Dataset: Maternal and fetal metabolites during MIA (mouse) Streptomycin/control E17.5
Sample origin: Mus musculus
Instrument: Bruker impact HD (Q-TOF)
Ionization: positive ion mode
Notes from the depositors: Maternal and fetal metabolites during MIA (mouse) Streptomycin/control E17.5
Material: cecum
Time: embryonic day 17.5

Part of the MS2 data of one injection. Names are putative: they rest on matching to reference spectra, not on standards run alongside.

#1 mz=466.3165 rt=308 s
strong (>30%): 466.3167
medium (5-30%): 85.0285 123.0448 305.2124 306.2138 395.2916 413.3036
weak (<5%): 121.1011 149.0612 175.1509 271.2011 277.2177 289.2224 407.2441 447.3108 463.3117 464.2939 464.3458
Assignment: Ion formula C26H44NO6+; adduct and structure open. Confidence 0.92.
Peak assignments: 85.0285 = C4H5O2+; 121.1011 = C9H13+; 123.0448 = C7H7O2+; 277.2177 = C18H29O2+ (C8H15NO4 lost); 305.2124 = C19H29O3+ (C7H15NO3 lost); 407.2441 = C23H35O6+ (C3H9N lost); 466.3167 = C26H44NO6+ (precursor)

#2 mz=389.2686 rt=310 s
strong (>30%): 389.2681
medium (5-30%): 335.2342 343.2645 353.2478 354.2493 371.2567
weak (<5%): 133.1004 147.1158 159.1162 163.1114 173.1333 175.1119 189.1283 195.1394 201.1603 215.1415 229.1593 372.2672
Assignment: Ion formula C24H37O4+; adduct and structure open. Likely class: Steroids and steroid derivatives. Confidence 1.00.
Peak assignments: 133.1004 = C10H13+; 147.1158 = C11H15+; 159.1162 = C12H15+; 163.1114 = C11H15O+; 173.1333 = C13H17+; 175.1119 = C12H15O+; 189.1283 = C13H17O+; 195.1394 = C12H19O2+ (C12H18O2 lost); 215.1415 = C15H19O+ (C9H18O3 lost); 229.1593 = C16H21O+ (C8H16O3 lost); 343.2645 = C23H35O2+ (CH2O2 lost); 353.2478 = C24H33O2+ (2 H2O lost); 371.2567 = C24H35O3+ (H2O lost); 389.2681 = C24H37O4+ (precursor)

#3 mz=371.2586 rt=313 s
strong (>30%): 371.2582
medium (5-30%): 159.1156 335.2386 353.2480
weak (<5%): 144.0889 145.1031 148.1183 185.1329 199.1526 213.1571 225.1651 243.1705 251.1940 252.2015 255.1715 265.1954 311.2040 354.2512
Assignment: Ion formula C24H35O3+; adduct and structure open. Possibly formed in the source. Confidence 1.00.
Peak assignments: 159.1156 = C12H15+; 185.1329 = C14H17+ (C10H18O3 lost); 225.1651 = C17H21+ (C7H14O3 lost); 265.1954 = C20H25+ (C4H10O3 lost); 335.2386 = C24H31O+ (2 H2O lost); 353.2480 = C24H33O2+ (H2O lost); 371.2582 = C24H35O3+ (precursor)

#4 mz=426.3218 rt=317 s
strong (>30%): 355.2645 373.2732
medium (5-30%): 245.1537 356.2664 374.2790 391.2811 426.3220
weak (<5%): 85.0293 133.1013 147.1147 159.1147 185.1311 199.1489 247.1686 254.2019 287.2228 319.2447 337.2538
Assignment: Neutral formula C24H40O5 ([M+NH4]+); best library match cholic acid, SMILES CC(CCC(=O)O)C1CCC2C3C(O)CC4CC(O)CCC4(C)C3CC(O)C12C. Compound class: Lipids and lipid-like molecules / Steroids and steroid derivatives.
Peak assignments: 133.1013 = C10H13+; 185.1311 = C14H17+; 199.1489 = C15H19+; 337.2538 = C24H33O+ (H11NO4 lost); 355.2645 = C24H35O2+ (H9NO3 lost); 373.2732 = C24H37O3+ (2 H2O + NH3 lost); 426.3220 = C24H44NO5+ (precursor)

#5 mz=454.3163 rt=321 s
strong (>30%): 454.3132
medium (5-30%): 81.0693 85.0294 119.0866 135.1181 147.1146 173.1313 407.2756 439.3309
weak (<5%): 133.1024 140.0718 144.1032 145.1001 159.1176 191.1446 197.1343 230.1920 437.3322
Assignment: [M+H]+ of CAR 18:3;O2, C25H43NO6 (rule-based lipid annotation).
Peak assignments: 81.0693 = C6H9+; 85.0294 = C4H5O2+; 119.0866 = C9H11+; 133.1024 = C10H13+; 135.1181 = C10H15+; 140.0718 = C7H10NO2+; 144.1032 = C7H14NO2+; 145.1001 = C11H13+; 159.1176 = C12H15+; 173.1313 = C13H17+; 191.1446 = C13H19O+; 230.1920 = C16H24N+; 454.3132 = C25H44NO6+ (precursor)

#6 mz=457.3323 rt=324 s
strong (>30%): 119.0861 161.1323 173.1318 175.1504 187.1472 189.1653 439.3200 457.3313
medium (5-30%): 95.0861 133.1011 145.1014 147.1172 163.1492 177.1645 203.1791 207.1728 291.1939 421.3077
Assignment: Ion formula C29H45O4+; adduct and structure open. Confidence 1.00.
Peak assignments: 95.0861 = C7H11+; 119.0861 = C9H11+; 133.1011 = C10H13+; 145.1014 = C11H13+; 147.1172 = C11H15+; 161.1323 = C12H17+; 163.1492 = C12H19+; 173.1318 = C13H17+; 177.1645 = C13H21+; 187.1472 = C14H19+; 189.1653 = C14H21+; 203.1791 = C15H23+; 207.1728 = C14H23O+; 291.1939 = C18H27O3+ (C11H18O lost); 421.3077 = C29H41O2+ (2 H2O lost); 439.3200 = C29H43O3+ (H2O lost); 457.3313 = C29H45O4+ (precursor)

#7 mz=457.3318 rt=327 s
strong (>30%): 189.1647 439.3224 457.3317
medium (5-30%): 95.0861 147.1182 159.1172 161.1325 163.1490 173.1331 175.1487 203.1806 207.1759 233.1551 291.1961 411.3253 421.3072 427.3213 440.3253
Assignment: Ion formula C29H45O4+; adduct and structure open. Confidence 1.00.
Peak assignments: 95.0861 = C7H11+; 159.1172 = C12H15+; 161.1325 = C12H17+; 163.1490 = C12H19+; 173.1331 = C13H17+; 175.1487 = C13H19+; 189.1647 = C14H21+; 203.1806 = C15H23+; 207.1759 = C14H23O+; 233.1551 = C15H21O2+; 291.1961 = C18H27O3+ (C11H18O lost); 411.3253 = C28H43O2+ (CH2O2 lost); 421.3072 = C29H41O2+ (2 H2O lost); 427.3213 = C28H43O3+ (CH2O lost); 439.3224 = C29H43O3+ (H2O lost); 457.3317 = C29H45O4+ (precursor)

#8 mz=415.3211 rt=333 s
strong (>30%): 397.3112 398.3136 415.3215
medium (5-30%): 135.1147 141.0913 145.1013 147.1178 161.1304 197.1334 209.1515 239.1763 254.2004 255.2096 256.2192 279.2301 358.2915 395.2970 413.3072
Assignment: Ion formula C27H43O3+; adduct and structure open. Likely class: Steroids and steroid derivatives. Confidence 1.00.
Peak assignments: 141.0913 = C8H13O2+; 145.1013 = C11H13+; 147.1178 = C11H15+; 197.1334 = C15H17+; 255.2096 = C19H27+ (C8H16O3 lost); 279.2301 = C18H31O2+ (C9H12O lost); 397.3112 = C27H41O2+ (H2O lost); 415.3215 = C27H43O3+ (precursor)
